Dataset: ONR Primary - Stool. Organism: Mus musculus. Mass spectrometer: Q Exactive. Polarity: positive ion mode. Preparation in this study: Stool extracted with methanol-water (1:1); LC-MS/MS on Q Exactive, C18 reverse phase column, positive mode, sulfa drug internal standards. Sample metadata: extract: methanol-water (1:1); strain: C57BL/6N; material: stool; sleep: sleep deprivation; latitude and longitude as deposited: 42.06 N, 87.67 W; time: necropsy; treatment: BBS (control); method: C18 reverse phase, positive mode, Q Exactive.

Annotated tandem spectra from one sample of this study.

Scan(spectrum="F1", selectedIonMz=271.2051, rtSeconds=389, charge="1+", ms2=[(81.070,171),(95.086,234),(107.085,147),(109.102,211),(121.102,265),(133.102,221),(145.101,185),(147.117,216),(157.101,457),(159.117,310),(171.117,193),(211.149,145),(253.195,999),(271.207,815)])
The ion is C19H27O+. Likely class: Steroids and steroid derivatives.

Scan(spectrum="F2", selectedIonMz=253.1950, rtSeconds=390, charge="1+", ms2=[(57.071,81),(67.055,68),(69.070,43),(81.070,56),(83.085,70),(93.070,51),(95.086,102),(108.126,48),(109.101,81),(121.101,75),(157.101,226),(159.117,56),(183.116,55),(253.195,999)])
Fragments: 157.101 C12H13+, 121.101 C9H13+, 109.101 C8H13+, 95.086 C7H11+, 83.085 C6H11+, 57.071 C4H9+. The ion is C19H25+.

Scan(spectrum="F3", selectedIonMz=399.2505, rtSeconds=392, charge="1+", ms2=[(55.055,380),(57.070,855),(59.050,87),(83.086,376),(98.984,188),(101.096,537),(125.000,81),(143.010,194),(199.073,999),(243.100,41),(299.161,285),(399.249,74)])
Tri(butoxyethyl)phosphate, CCCCOCCOP(=O)(OCCOCCCC)OCCOCCCC; C18H39O7P, [M+H]+. No standard was run. Likely class: Organic phosphoric acids and derivatives.
Structure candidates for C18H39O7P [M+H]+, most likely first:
- Tri(butoxyethyl)phosphate, CCCCOCCOP(=O)(OCCOCCCC)OCCOCCCC, p=97%
- not listed, p=3%
